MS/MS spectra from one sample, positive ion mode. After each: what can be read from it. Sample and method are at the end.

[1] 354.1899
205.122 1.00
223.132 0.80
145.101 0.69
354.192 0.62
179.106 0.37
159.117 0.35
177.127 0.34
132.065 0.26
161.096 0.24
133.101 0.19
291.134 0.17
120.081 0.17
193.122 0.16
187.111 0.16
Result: Ion formula C18H28NO6+; adduct and structure open. (p = 0.94). RT 203 s.
Annotated peaks: 120.081: C8H10N+; 132.065: C5H10NO3+; 133.101: C10H13+; 145.101: C11H13+; 159.117: C12H15+ loss of C6H13NO6; 161.096: C11H13O+ loss of C7H15NO5; 177.127: C12H17O+ loss of C6H11NO5; 179.106: C11H15O2+ loss of C7H13NO4; 187.111: C13H15O+ loss of C5H13NO5; 193.122: C12H17O2+ loss of C6H11NO4; 205.122: C13H17O2+ loss of C5H11NO4; 223.132: C13H19O3+ loss of C5H9NO3; 354.192: precursor

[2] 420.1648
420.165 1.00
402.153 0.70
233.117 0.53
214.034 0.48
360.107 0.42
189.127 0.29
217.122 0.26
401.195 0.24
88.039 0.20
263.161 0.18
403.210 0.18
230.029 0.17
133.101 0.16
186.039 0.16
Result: Ion formula C21H26NO8+; adduct and structure open. (p = 1.00). RT 203 s.
Annotated peaks: 88.039: C3H6NO2+; 133.101: C10H13+; 186.039: C7H8NO5+; 189.127: C13H17O+; 214.034: C8H8NO6+; 217.122: C14H17O2+; 230.029: C8H8NO7+ loss of C13H18O; 233.117: C14H17O3+ loss of C7H9NO5; 360.107: C18H18NO7+ loss of C3H8O; 402.153: C21H24NO7+ loss of H2O; 420.165: precursor

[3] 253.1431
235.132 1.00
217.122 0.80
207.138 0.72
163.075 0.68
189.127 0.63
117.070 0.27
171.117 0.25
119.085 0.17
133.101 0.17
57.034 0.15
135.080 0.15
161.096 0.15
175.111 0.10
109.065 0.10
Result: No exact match. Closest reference: a known compound, CC1C(=O)OC2C1CCC1(C)C(=O)C(=O)C(O)C(C)C21 ([M+H]+ 281.1384), shifted by -27.9949 (-CO). So [M+H]+ of C14H20O4. The formula is firmer than the structure. RT 207 s.
Annotated peaks: 109.065: C7H9O+ loss of C7H12O3; 119.085: C9H11+ loss of C5H10O4; 133.101: C10H13+ loss of C4H8O4; 135.080: C9H11O+ loss of C5H10O3; 161.096: C11H13O+ loss of C3H8O3; 163.075: C10H11O2+ loss of C4H10O2; 171.117: C13H15+ loss of CH6O4; 175.111: C12H15O+ loss of C2H6O3; 189.127: C13H17O+ loss of CH2O2 + H2O; 207.138: C13H19O2+ loss of CH2O2; 217.122: C14H17O2+ loss of 2 H2O; 235.132: C14H19O3+ loss of H2O

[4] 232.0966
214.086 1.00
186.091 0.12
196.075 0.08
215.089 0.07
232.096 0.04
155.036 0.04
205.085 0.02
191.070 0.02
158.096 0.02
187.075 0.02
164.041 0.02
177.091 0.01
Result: C13H14NO3+; most likely C13H13NO3 as [M+H]+. No structure assigned. (p = 0.83). RT 208 s.
Annotated peaks: 186.091: C12H12NO+ loss of CH2O2; 196.075: C13H10NO+ loss of 2 H2O; 214.086: C13H12NO2+ loss of H2O; 232.096: precursor

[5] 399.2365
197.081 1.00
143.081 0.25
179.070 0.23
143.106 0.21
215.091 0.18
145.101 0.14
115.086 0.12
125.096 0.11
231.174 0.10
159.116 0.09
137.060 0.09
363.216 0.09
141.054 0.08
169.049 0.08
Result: C21H35O7+; most likely C21H34O7 as [M+H]+. No structure assigned. (p = 0.95). RT 208 s.
Annotated peaks: 125.096: C8H13O+; 137.060: C8H9O2+; 141.054: C7H9O3+; 143.106: C8H15O2+; 145.101: C11H13+; 159.116: C12H15+; 169.049: C8H9O4+; 179.070: C10H11O3+; 197.081: C10H13O4+; 215.091: C10H15O5+ loss of C11H20O2; 231.174: C16H23O+ loss of C5H12O6; 363.216: C21H31O5+ loss of 2 H2O

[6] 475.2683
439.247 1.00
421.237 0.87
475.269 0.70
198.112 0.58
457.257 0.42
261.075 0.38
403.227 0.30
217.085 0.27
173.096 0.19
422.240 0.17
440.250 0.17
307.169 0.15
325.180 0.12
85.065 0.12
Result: Ion formula C27H39O7+; adduct and structure open. (p = 0.98). RT 209 s.
Annotated peaks: 85.065: C5H9O+; 173.096: C12H13O+; 217.085: C13H13O3+; 261.075: C14H13O5+; 325.180: C21H25O3+ loss of C6H14O4; 403.227: C27H31O3+ loss of H8O4; 421.237: C27H33O4+ loss of 3 H2O; 439.247: C27H35O5+ loss of 2 H2O; 457.257: C27H37O6+ loss of H2O; 475.269: precursor

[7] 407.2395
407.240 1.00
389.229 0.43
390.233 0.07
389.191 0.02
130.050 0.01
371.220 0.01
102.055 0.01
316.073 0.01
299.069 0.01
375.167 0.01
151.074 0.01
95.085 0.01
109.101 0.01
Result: C21H36NaO6+; most likely C21H36O6 as [M+Na]+. No structure assigned. (p = 0.96). RT 210 s.
Annotated peaks: 389.229: C21H34NaO5+ loss of H2O; 407.240: precursor

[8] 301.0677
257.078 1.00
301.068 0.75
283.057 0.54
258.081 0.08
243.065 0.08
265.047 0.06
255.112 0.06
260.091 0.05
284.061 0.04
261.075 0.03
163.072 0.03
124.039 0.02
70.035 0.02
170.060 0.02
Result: C14H14NaO6+; most likely C14H14O6 as [M+Na]+. No structure assigned. (p = 0.97). RT 210 s.
Annotated peaks: 243.065: C14H11O4+ loss of H3NaO2; 257.078: C13H14NaO4+ loss of CO2; 283.057: C14H12NaO5+ loss of H2O; 301.068: precursor
Chance of each structure for C14H14O6 [M+Na]+: Alternarienonic acid, COc1cc(O)c(C(=O)O)c(C2=C(C)CC(O)C2=O)c1: 12%; COc1cc(O)c2c(c1)C(C(=O)O)=C(C)CC(O)C2=O: 3%; not listed: 85%

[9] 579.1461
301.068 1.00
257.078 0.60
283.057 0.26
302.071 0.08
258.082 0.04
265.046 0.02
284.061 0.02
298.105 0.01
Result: Ion formula C28H28NaO12+; adduct and structure open. (p = 0.97). RT 210 s.
Annotated peaks: 257.078: C13H14NaO4+; 283.057: C14H12NaO5+; 301.068: C14H14NaO6+

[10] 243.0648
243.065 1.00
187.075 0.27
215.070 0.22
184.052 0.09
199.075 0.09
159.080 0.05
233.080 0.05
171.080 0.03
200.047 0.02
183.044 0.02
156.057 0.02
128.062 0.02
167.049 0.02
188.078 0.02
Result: Ion formula C14H11O4+; adduct and structure open. (p = 1.00). RT 210 s.
Annotated peaks: 159.080: C11H11O+ loss of C3O3; 167.049: C12H7O+ loss of C2H4O3; 171.080: C12H11O+ loss of C2O3; 183.044: C12H7O2+ loss of C2H4O2; 184.052: C12H8O2+•; 187.075: C12H11O2+ loss of C2O2; 199.075: C13H11O2+ loss of CO2; 215.070: C13H11O3+ loss of CO; 243.065: precursor

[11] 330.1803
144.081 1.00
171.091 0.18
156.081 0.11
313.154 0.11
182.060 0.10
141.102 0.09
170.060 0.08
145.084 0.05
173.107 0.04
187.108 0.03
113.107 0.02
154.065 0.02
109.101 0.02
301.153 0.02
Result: C18H24N3O3+; most likely C18H23N3O3 as [M+H]+. No structure assigned. Likely class: Carboxylic acids and derivatives. (p = 1.00). RT 211 s.
Annotated peaks: 141.102: C7H13N2O+ loss of C11H11NO2; 144.081: C10H10N+ loss of C8H14N2O3; 156.081: C11H10N+ loss of C7H14N2O3; 170.060: C11H8NO+ loss of C7H16N2O2; 171.091: C11H11N2+ loss of C7H13NO3; 173.107: C11H13N2+ loss of C7H11NO3; 182.060: C12H8NO+ loss of C6H16N2O2; 313.154: C18H21N2O3+ loss of NH3
Chance of each structure for C18H23N3O3 [M+H]+: CC(C)CC(NC(=O)C1Cc2c([nH]c3ccccc23)CN1)C(=O)O (in silico): 10%; CCC(C)C(NC(=O)C1Cc2c([nH]c3ccccc23)CN1)C(=O)O (in silico): 3%; not listed: 87%

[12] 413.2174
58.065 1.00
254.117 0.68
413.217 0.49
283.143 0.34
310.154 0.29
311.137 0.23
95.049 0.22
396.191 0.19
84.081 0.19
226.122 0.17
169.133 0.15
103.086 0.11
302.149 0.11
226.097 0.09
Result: C22H29N4O4+; most likely C22H28N4O4 as [M+H]+. No structure assigned. (p = 0.85). RT 212 s.
Annotated peaks: 58.065: C3H8N+; 84.081: C5H10N+; 95.049: C6H7O+; 103.086: C4H11N2O+; 169.133: C9H17N2O+; 226.097: C13H12N3O+ loss of C9H17NO3; 226.122: C15H16NO+ loss of C7H13N3O3; 254.117: C16H16NO2+ loss of C6H13N3O2; 283.143: C17H19N2O2+ loss of C5H10N2O2; 302.149: C16H20N3O3+ loss of C6H9NO; 310.154: C18H20N3O2+ loss of C4H9NO2; 396.191: C22H26N3O4+ loss of NH3; 413.217: precursor

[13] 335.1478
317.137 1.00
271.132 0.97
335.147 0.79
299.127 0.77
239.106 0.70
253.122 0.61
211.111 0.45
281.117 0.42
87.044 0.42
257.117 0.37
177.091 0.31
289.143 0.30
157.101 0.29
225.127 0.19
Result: Ion formula C18H23O6+; adduct and structure open. (p = 0.99). RT 212 s.
Annotated peaks: 87.044: C4H7O2+; 157.101: C12H13+ loss of C6H10O6; 177.091: C11H13O2+ loss of C7H10O4; 211.111: C15H15O+ loss of C3H8O5; 225.127: C16H17O+ loss of C2H6O5; 239.106: C16H15O2+ loss of C2H8O4; 253.122: C17H17O2+ loss of CH6O4; 257.117: C16H17O3+ loss of C2H6O3; 271.132: C17H19O3+ loss of CH2O2 + H2O; 281.117: C18H17O3+ loss of 3 H2O; 289.143: C17H21O4+ loss of CH2O2; 299.127: C18H19O4+ loss of 2 H2O; 317.137: C18H21O5+ loss of H2O; 335.147: precursor

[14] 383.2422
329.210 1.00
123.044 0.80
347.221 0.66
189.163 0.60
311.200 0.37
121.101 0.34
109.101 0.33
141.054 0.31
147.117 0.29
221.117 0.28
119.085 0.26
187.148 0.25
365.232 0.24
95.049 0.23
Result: Ion formula C21H35O6+; adduct and structure open. Likely class: Prenol lipids. (p = 1.00). RT 212 s.
Annotated peaks: 95.049: C6H7O+; 109.101: C8H13+; 119.085: C9H11+; 123.044: C7H7O2+; 141.054: C7H9O3+; 147.117: C11H15+; 187.148: C14H19+ loss of C7H16O6; 189.163: C14H21+ loss of C7H14O6; 221.117: C13H17O3+ loss of C8H18O3; 311.200: C21H27O2+ loss of H8O4; 329.210: C21H29O3+ loss of 3 H2O; 347.221: C21H31O4+ loss of 2 H2O; 365.232: C21H33O5+ loss of H2O

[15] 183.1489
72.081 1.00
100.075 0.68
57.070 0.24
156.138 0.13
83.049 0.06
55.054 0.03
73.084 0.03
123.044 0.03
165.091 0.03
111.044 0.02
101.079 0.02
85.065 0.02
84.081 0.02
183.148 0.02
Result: Ion formula C10H19N2O+; adduct and structure open. (p = 1.00). RT 212 s.
Annotated peaks: 57.070: C4H9+ loss of C6H10N2O; 72.081: C4H10N+ loss of C6H9NO; 83.049: C5H7O+ loss of C5H12N2; 100.075: C5H10NO+ loss of C5H9N; 156.138: C9H18NO+ loss of HCN; 183.148: precursor

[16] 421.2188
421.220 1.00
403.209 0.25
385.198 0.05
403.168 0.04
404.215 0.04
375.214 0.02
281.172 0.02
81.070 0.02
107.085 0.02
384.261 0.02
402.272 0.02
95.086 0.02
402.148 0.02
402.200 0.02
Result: C21H34NaO7+; most likely C21H34O7 as [M+Na]+. No structure assigned. (p = 0.97). RT 215 s.
Annotated peaks: 81.070: C6H9+; 95.086: C7H11+; 107.085: C8H11+; 281.172: C14H26NaO4+ loss of C7H8O3; 375.214: C20H32NaO5+ loss of CH2O2; 403.209: C21H32NaO6+ loss of H2O; 421.220: precursor

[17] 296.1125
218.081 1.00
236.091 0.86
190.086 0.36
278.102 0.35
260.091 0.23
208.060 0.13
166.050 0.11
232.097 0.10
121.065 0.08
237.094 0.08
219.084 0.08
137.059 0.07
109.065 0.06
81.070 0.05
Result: C14H18NO6+; most likely C14H17NO6 as [M+H]+. No structure assigned. (p = 0.97). RT 216 s.
Annotated peaks: 81.070: C6H9+; 109.065: C7H9O+ loss of C7H9NO5; 121.065: C8H9O+ loss of C6H9NO5; 137.059: C8H9O2+ loss of C6H9NO4; 166.050: C8H8NO3+ loss of C6H10O3; 190.086: C11H12NO2+ loss of C3H6O4; 208.060: C10H10NO4+ loss of C4H8O2; 218.081: C12H12NO3+ loss of C2H6O3; 232.097: C13H14NO3+ loss of CH2O2 + H2O; 236.091: C12H14NO4+ loss of C2H4O2; 260.091: C14H14NO4+ loss of 2 H2O; 278.102: C14H16NO5+ loss of H2O

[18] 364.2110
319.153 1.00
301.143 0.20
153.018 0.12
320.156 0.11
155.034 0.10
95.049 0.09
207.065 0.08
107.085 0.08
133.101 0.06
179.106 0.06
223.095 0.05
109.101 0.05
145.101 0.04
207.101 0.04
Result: Ion formula C20H30NO5+; adduct and structure open. (p = 0.98). RT 217 s.
Annotated peaks: 95.049: C6H7O+; 107.085: C8H11+; 109.101: C8H13+; 133.101: C10H13+; 145.101: C11H13+; 153.018: C7H5O4+; 155.034: C7H7O4+; 179.106: C11H15O2+ loss of C9H15NO3; 207.065: C11H11O4+ loss of C9H19NO; 207.101: C12H15O3+ loss of C8H15NO2; 301.143: C18H21O4+ loss of C2H9NO; 319.153: C18H23O5+ loss of C2H7N

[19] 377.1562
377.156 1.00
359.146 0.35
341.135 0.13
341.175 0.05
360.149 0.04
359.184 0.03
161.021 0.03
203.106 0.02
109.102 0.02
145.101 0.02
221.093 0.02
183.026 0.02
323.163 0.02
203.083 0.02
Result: C18H26NaO7+; most likely C18H26O7 as [M+Na]+. No structure assigned. (p = 0.95). RT 219 s.
Annotated peaks: 145.101: C11H13+; 161.021: C7H6NaO3+; 183.026: C6H8NaO5+ loss of C12H18O2; 203.106: C13H15O2+ loss of C5H11NaO5; 359.146: C18H24NaO6+ loss of H2O; 377.156: precursor

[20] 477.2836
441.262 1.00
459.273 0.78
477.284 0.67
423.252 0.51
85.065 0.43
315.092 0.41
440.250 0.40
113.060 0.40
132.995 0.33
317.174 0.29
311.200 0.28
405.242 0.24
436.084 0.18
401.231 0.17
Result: Ion formula C27H41O7+; adduct and structure open. (p = 1.00). RT 220 s.
Annotated peaks: 85.065: C5H9O+; 113.060: C6H9O2+; 311.200: C21H27O2+ loss of C6H14O5; 317.174: C19H25O4+ loss of C8H16O3; 401.231: C24H33O5+ loss of C3H8O2; 405.242: C27H33O3+ loss of H8O4; 423.252: C27H35O4+ loss of 3 H2O; 441.262: C27H37O5+ loss of 2 H2O; 459.273: C27H39O6+ loss of H2O; 477.284: precursor

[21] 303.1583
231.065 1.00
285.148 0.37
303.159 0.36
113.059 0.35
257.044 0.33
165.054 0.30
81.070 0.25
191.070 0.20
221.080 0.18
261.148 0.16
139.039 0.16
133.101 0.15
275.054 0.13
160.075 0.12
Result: Ion formula C18H23O4+; adduct and structure open. (p = 0.99). RT 220 s.
Annotated peaks: 81.070: C6H9+; 113.059: C6H9O2+ loss of C12H14O2; 133.101: C10H13+ loss of C8H10O4; 139.039: C7H7O3+ loss of C11H16O; 165.054: C9H9O3+ loss of C9H14O; 191.070: C11H11O3+ loss of C7H12O; 221.080: C12H13O4+ loss of C6H10; 231.065: C13H11O4+ loss of C5H12; 261.148: C16H21O3+ loss of C2H2O; 285.148: C18H21O3+ loss of H2O; 303.159: precursor

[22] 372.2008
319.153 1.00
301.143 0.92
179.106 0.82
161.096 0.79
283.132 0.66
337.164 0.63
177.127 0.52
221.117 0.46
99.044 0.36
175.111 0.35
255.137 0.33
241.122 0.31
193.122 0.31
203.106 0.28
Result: C18H30NO7+; most likely C18H26O7 as [M+NH4]+. No structure assigned. (p = 0.99). RT 220 s.
Annotated peaks: 99.044: C5H7O2+; 161.096: C11H13O+; 175.111: C12H15O+ loss of C6H15NO6; 177.127: C12H17O+ loss of C6H13NO6; 179.106: C11H15O2+ loss of C7H15NO5; 193.122: C12H17O2+ loss of C6H13NO5; 203.106: C13H15O2+ loss of C5H15NO5; 221.117: C13H17O3+ loss of C5H13NO4; 241.122: C16H17O2+ loss of C2H13NO5; 255.137: C17H19O2+ loss of CH11NO5; 283.132: C18H19O3+ loss of H11NO4; 301.143: C18H21O4+ loss of H9NO3; 319.153: C18H23O5+ loss of 2 H2O + NH3; 337.164: C18H25O6+ loss of H2O + NH3

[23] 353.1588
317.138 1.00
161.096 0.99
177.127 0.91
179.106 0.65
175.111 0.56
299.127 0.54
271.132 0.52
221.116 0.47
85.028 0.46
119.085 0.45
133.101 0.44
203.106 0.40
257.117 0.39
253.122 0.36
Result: C18H25O7+; most likely C18H24O7 as [M+H]+. No structure assigned. (p = 0.82). RT 220 s.
Annotated peaks: 85.028: C4H5O2+; 119.085: C9H11+; 133.101: C10H13+; 161.096: C11H13O+ loss of C7H12O6; 175.111: C12H15O+ loss of C6H10O6; 177.127: C12H17O+ loss of C6H8O6; 179.106: C11H15O2+ loss of C7H10O5; 203.106: C13H15O2+ loss of C5H10O5; 221.116: C13H17O3+ loss of C5H8O4; 253.122: C17H17O2+ loss of CH8O5; 257.117: C16H17O3+ loss of C2H8O4; 271.132: C17H19O3+ loss of CH6O4; 299.127: C18H19O4+ loss of 3 H2O; 317.138: C18H21O5+ loss of 2 H2O

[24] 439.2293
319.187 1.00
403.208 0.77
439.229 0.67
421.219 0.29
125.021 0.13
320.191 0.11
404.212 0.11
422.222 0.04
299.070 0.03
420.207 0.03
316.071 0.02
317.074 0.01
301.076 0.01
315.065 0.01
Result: C21H36NaO8+; most likely C21H36O8 as [M+Na]+. No structure assigned. (p = 0.95). RT 222 s.
Annotated peaks: 125.021: C4H6NaO3+; 319.187: C17H28NaO4+ loss of C4H8O4; 421.219: C21H34NaO7+ loss of H2O; 439.229: precursor
Chance of each structure for C21H36O8 [M+Na]+: CC1CC2(CO2)C(O)C(C)C(O)C(C)C(=O)OC(C(C)O)C(C)C(O)C(C)C1=O: 12%; CCC1OC(=O)C(C)C(O)C(C)C(=O)C(C)(O)CC(C)C(=O)C(C)C(O)C1(C)O (in silico): 4%; not listed: 84%

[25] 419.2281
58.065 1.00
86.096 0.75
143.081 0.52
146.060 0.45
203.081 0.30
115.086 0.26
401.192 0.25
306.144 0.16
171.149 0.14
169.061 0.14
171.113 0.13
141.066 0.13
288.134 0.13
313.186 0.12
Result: C21H31N4O5+; most likely C21H30N4O5 as [M+H]+. No structure assigned. Likely class: Carboxylic acids and derivatives. (p = 0.94). RT 222 s.
Annotated peaks: 58.065: C3H8N+; 86.096: C5H12N+; 115.086: C5H11N2O+; 141.066: C6H9N2O2+; 143.081: C6H11N2O2+; 146.060: C9H8NO+; 169.061: C7H9N2O3+; 171.113: C8H15N2O2+; 171.149: C9H19N2O+; 203.081: C11H11N2O2+; 288.134: C15H18N3O3+ loss of C6H13NO2; 306.144: C15H20N3O4+ loss of C6H11NO; 313.186: C14H25N4O4+ loss of C7H6O; 401.192: C21H27N3O5+•

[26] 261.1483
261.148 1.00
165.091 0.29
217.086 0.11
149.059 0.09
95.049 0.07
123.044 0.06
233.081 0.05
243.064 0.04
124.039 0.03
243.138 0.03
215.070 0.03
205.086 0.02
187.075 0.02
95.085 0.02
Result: Ion formula C16H21O3+; adduct and structure open. (p = 0.99). RT 222 s.
Annotated peaks: 95.049: C6H7O+ loss of C10H14O2; 95.085: C7H11+ loss of C9H10O3; 123.044: C7H7O2+ loss of C9H14O; 149.059: C9H9O2+ loss of C7H12O; 165.091: C10H13O2+ loss of C6H8O; 187.075: C12H11O2+ loss of C4H10O; 205.086: C12H13O3+ loss of C4H8; 217.086: C13H13O3+ loss of C3H8; 243.138: C16H19O2+ loss of H2O; 261.148: precursor

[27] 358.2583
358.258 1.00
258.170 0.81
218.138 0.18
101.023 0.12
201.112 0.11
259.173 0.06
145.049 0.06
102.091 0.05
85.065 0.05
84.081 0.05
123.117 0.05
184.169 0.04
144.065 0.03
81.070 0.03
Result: C19H36NO5+; most likely C19H35NO5 as [M+H]+. No structure assigned. (p = 0.98). RT 223 s.
Annotated peaks: 84.081: C5H10N+; 85.065: C5H9O+; 101.023: C4H5O3+; 102.091: C5H12NO+; 123.117: C9H15+; 145.049: C6H9O4+; 184.169: C11H22NO+ loss of C8H14O4; 201.112: C10H17O4+ loss of C9H19NO; 218.138: C10H20NO4+ loss of C9H16O; 258.170: C13H24NO4+ loss of C6H12O; 358.258: precursor
Chance of each structure for C19H35NO5 [M+H]+: CCCCOC(=O)CCC(=O)OCCN1C(C)(C)CC(O)CC1(C)C (in silico): 20%; CC(C)COC(=O)CCC(=O)OCCN1C(C)(C)CC(O)CC1(C)C (in silico): 3%; not listed: 77%

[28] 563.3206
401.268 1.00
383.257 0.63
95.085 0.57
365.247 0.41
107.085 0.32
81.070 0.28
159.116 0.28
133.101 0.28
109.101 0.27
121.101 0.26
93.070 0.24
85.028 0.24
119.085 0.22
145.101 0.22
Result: C31H47O9+; most likely C31H46O9 as [M+H]+. No structure assigned. (p = 0.94). RT 223 s.
Annotated peaks: 81.070: C6H9+; 85.028: C4H5O2+; 93.070: C7H9+; 95.085: C7H11+; 107.085: C8H11+; 109.101: C8H13+; 119.085: C9H11+; 133.101: C10H13+; 145.101: C11H13+; 159.116: C12H15+; 365.247: C25H33O2+ loss of C6H14O7; 383.257: C25H35O3+ loss of C6H12O6; 401.268: C25H37O4+ loss of C6H10O5

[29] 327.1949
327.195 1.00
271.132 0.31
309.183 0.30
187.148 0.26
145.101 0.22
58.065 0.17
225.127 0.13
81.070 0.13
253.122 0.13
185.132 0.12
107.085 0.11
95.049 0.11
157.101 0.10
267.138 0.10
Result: Ion formula C21H27O3+; adduct and structure open. (p = 1.00). RT 224 s.
Annotated peaks: 81.070: C6H9+; 95.049: C6H7O+; 107.085: C8H11+; 145.101: C11H13+ loss of C10H14O3; 157.101: C12H13+ loss of C9H14O3; 185.132: C14H17+ loss of C7H10O3; 187.148: C14H19+ loss of C7H8O3; 225.127: C16H17O+ loss of C5H10O2; 253.122: C17H17O2+ loss of C4H10O; 267.138: C18H19O2+ loss of C3H8O; 271.132: C17H19O3+ loss of C4H8; 309.183: C21H25O2+ loss of H2O; 327.195: precursor

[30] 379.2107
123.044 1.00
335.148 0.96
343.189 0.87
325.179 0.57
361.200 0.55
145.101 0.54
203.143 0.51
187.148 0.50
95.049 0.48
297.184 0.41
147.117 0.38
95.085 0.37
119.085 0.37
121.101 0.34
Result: Ion formula C21H31O6+; adduct and structure open. (p = 1.00). RT 225 s.
Annotated peaks: 95.049: C6H7O+; 95.085: C7H11+; 119.085: C9H11+; 123.044: C7H7O2+; 145.101: C11H13+; 147.117: C11H15+; 187.148: C14H19+ loss of C7H12O6; 203.143: C14H19O+ loss of C7H12O5; 297.184: C20H25O2+ loss of CH6O4; 325.179: C21H25O3+ loss of 3 H2O; 335.148: C18H23O6+ loss of C3H8; 343.189: C21H27O4+ loss of 2 H2O; 361.200: C21H29O5+ loss of H2O

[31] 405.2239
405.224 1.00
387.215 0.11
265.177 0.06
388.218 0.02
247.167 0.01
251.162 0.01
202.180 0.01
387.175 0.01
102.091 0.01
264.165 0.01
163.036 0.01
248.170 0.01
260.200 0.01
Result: C21H34NaO6+; most likely C21H34O6 as [M+Na]+. No structure assigned. Likely class: Prenol lipids. (p = 0.96). RT 225 s.
Annotated peaks: 163.036: C7H8NaO3+; 247.167: C14H24NaO2+ loss of C7H10O4; 251.162: C13H24NaO3+ loss of C8H10O3; 265.177: C14H26NaO3+ loss of C7H8O3; 387.215: C21H32NaO5+ loss of H2O; 405.224: precursor
Chance of each structure for C21H34O6 [M+Na]+: Bicycloalternarene A, CC(C)=CCCC(C)(O)C(O)CCC(C)(O)C1CC2=C(CCC(O)C2=O)O1: 8%; Bicycloalternarene B, CC(=CCCC(C)(O)C1CC2=C(CCC(O)C2=O)O1)CCC(O)C(C)(C)O: 6%; BCA 6, CC(CCC(O)C(C)(C)O)C1=CCC(C)(O)C1CC1=C(O)C(O)CCC1=O: 4%; not listed: 82%

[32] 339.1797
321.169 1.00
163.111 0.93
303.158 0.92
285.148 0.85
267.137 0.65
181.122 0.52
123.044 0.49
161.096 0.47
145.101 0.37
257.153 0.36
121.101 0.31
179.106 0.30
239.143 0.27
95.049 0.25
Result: Ion formula C18H27O6+; adduct and structure open. (p = 0.99). RT 225 s.
Annotated peaks: 95.049: C6H7O+; 123.044: C7H7O2+; 145.101: C11H13+ loss of C7H14O6; 161.096: C11H13O+ loss of C7H14O5; 163.111: C11H15O+ loss of C7H12O5; 179.106: C11H15O2+ loss of C7H12O4; 181.122: C11H17O2+ loss of C7H10O4; 239.143: C17H19O+ loss of CH8O5; 257.153: C17H21O2+ loss of CH6O4; 267.137: C18H19O2+ loss of H8O4; 285.148: C18H21O3+ loss of 3 H2O; 303.158: C18H23O4+ loss of 2 H2O; 321.169: C18H25O5+ loss of H2O

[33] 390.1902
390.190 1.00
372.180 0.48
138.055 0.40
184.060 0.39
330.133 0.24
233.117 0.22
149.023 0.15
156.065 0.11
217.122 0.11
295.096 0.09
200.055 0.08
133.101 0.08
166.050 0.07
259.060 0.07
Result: C21H28NO6+; most likely C21H27NO6 as [M+H]+. No structure assigned. (p = 0.96). RT 225 s.
Annotated peaks: 133.101: C10H13+; 138.055: C7H8NO2+; 149.023: C8H5O3+; 156.065: C7H10NO3+; 166.050: C8H8NO3+; 184.060: C8H10NO4+; 200.055: C8H10NO5+ loss of C13H18O; 217.122: C14H17O2+ loss of C7H11NO4; 233.117: C14H17O3+ loss of C7H11NO3; 259.060: C14H11O5+ loss of C7H17NO; 295.096: C18H15O4+ loss of C3H13NO2; 330.133: C18H20NO5+ loss of C3H8O; 372.180: C21H26NO5+ loss of H2O; 390.190: precursor

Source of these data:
Species: Alternaria
Mass spectrometer: Q Exactive
Run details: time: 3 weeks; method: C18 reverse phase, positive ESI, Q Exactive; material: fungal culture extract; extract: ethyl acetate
Title: Chemical and Genetic Fungal Diversity
Repository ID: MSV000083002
